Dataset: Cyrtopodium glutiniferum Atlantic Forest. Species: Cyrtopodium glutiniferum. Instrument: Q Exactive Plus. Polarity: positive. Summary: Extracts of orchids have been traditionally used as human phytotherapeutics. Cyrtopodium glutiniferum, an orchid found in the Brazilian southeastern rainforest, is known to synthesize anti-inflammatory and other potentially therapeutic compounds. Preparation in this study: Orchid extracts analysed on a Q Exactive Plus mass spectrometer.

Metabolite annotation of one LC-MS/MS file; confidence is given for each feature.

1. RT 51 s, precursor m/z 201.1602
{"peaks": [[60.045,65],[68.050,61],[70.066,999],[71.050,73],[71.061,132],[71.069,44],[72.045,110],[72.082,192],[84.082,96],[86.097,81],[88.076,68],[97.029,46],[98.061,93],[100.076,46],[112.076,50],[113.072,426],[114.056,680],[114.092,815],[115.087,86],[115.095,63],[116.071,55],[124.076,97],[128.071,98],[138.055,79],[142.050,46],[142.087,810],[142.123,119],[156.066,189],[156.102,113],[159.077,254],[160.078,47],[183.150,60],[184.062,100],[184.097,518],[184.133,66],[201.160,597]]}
Ion C10H21N2O2+, likely [M+H]+ of C10H20N2O2; structure open. Estimated probability 0.82.
Peaks:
- 60.045 C2H6NO+
- 68.050 C4H6N+
- 70.066 C4H8N+
- 71.050 C4H7O+
- 71.061 C3H7N2+
- 72.045 C3H6NO+
- 72.082 C4H10N+
- 84.082 C5H10N+
- 86.097 C5H12N+
- 88.076 C4H10NO+
- 97.029 C5H5O2+
- 98.061 C5H8NO+
- 100.076 C5H10NO+
- 112.076 C6H10NO+ (C4H11NO lost)
- 113.072 C5H9N2O+ (C5H12O lost)
- 114.056 C5H8NO2+ (C5H13N lost)
- 114.092 C6H12NO+ (C4H9NO lost)
- 115.087 C5H11N2O+ (C5H10O lost)
- 116.071 C5H10NO2+ (C5H11N lost)
- 124.076 C7H10NO+ (C3H11NO lost)
- 128.071 C6H10NO2+ (C4H11N lost)
- 142.087 C7H12NO2+ (C3H9N lost)
- 142.123 C8H16NO+ (C2H5NO lost)
- 156.102 C8H14NO2+ (C2H7N lost)
- 183.150 C10H19N2O+ (H2O lost)
- 201.160 C10H21N2O2+ precursor

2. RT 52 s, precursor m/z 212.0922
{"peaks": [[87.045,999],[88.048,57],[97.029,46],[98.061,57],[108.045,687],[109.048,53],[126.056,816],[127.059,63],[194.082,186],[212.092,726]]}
Ion formula C10H14NO4+; adduct and structure open. Estimated probability 0.99.
Peaks:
- 87.045 C4H7O2+
- 97.029 C5H5O2+
- 98.061 C5H8NO+
- 108.045 C6H6NO+
- 126.056 C6H8NO2+ (C4H6O2 lost)
- 194.082 C10H12NO3+ (H2O lost)
- 212.092 C10H14NO4+ precursor

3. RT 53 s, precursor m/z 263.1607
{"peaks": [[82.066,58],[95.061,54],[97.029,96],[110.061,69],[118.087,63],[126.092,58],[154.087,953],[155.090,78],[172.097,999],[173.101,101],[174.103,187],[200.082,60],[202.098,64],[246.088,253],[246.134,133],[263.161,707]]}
Ion C11H23N2O5+, likely [M+H]+ of C11H22N2O5; structure open. Estimated probability 0.83.
Peaks:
- 82.066 C5H8N+
- 95.061 C5H7N2+
- 97.029 C5H5O2+
- 110.061 C6H8NO+
- 118.087 C5H12NO2+
- 126.092 C7H12NO+
- 154.087 C8H12NO2+
- 172.097 C8H14NO3+ (C3H9NO2 lost)
- 263.161 C11H23N2O5+ precursor

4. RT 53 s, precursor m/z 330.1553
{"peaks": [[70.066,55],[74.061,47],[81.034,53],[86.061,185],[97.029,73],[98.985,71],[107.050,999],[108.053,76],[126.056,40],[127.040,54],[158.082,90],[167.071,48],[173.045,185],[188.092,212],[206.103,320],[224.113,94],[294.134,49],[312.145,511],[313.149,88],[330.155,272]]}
Ion formula C15H24NO7+; adduct and structure open. Estimated probability 0.99.
Peaks:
- 70.066 C4H8N+
- 74.061 C3H8NO+
- 81.034 C5H5O+
- 86.061 C4H8NO+
- 97.029 C5H5O2+
- 107.050 C7H7O+
- 126.056 C6H8NO2+
- 127.040 C6H7O3+
- 158.082 C7H12NO3+
- 167.071 C9H11O3+
- 173.045 C7H9O5+
- 188.092 C8H14NO4+
- 206.103 C8H16NO5+
- 224.113 C8H18NO6+
- 294.134 C15H20NO5+ (2 H2O lost)
- 312.145 C15H22NO6+ (H2O lost)
- 330.155 C15H24NO7+ precursor

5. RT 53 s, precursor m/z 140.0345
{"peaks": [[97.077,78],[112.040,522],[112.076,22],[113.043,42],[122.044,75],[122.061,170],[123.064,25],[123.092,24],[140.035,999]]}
Ion C6H6NO3+, likely [M+H]+ of C6H5NO3; structure open. Estimated probability 0.96.
Peaks:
- 112.040 C5H6NO2+ (CO lost)
- 140.035 C6H6NO3+ precursor
